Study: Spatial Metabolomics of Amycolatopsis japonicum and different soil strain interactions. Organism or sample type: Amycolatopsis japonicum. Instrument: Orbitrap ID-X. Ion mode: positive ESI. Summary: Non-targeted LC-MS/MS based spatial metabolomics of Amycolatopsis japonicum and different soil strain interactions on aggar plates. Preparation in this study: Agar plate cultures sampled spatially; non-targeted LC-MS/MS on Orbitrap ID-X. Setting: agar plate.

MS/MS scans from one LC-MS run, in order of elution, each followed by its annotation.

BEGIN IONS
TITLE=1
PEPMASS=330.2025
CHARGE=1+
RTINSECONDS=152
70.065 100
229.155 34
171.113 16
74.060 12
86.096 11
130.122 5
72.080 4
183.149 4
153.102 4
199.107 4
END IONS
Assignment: Likely formula C15H27N3O5 ([M+H]+, ion C15H28N3O5+).
Structure candidates for C15H27N3O5 [M+H]+, most likely first: 0.50 Thr-Pro-Ile, CCC(C)C(NC(=O)C1CCCN1C(=O)C(N)C(C)O)C(=O)O; 0.09 Thr-Pro-Leu, CC(C)CC(NC(=O)C1CCCN1C(=O)C(N)C(C)O)C(=O)O; 0.41 not listed

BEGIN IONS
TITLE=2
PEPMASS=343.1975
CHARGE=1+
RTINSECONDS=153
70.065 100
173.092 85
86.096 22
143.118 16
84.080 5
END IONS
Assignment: Likely formula C15H26N4O5 ([M+H]+, ion C15H27N4O5+). Class: Polypeptides.
Structure candidates for C15H26N4O5 [M+H]+, most likely first: 0.09 CC(C)CC(NC(=O)CN)C(=O)N1CCCC1C(=O)NCC(=O)O (in silico); 0.04 CCC(C)C(NC(=O)CN)C(=O)N1CCCC1C(=O)NCC(=O)O (in silico); 0.87 not listed

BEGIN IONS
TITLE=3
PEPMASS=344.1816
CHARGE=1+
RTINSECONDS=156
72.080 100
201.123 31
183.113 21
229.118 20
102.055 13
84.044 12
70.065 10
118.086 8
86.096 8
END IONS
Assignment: Likely formula C15H25N3O6 ([M+H]+, ion C15H26N3O6+).
Structure candidates for C15H25N3O6 [M+H]+, most likely first: 0.35 Glu-Val-Pro, CC(C)C(NC(=O)C(N)CCC(=O)O)C(=O)N1CCCC1C(=O)O; 0.65 not listed

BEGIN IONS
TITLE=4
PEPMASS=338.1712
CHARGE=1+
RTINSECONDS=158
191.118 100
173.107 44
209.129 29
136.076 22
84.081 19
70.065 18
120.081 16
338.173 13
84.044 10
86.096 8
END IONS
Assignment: Ion formula probably C16H24N3O5+.

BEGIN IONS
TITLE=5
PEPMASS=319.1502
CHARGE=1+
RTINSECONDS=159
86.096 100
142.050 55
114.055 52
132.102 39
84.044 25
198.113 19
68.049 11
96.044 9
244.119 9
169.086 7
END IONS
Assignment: Likely formula C13H22N2O7 ([M+H]+, ion C13H23N2O7+). Class: Carboxylic acids and derivatives.

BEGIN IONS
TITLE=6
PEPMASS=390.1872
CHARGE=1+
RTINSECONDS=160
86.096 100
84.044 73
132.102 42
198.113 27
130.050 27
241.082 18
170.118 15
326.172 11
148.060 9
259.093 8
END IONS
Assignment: Likely formula C16H27N3O8 ([M+H]+, ion C16H28N3O8+). Class: Carboxylic acids and derivatives.

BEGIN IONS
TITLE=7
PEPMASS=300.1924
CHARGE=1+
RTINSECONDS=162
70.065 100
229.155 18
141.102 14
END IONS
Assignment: Likely formula C14H25N3O4 ([M+H]+, ion C14H26N3O4+).
Structure candidates for C14H25N3O4 [M+H]+, most likely first: 0.48 Ala-Pro-Ile, CCC(C)C(NC(=O)C1CCCN1C(=O)C(C)N)C(=O)O; 0.12 Ala-Pro-Leu, CC(C)CC(NC(=O)C1CCCN1C(=O)C(C)N)C(=O)O; 0.40 not listed

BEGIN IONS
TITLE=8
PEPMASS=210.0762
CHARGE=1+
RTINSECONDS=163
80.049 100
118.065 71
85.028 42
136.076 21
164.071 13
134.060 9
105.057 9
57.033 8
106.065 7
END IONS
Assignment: Composition C10H12NO4+; not identified further.
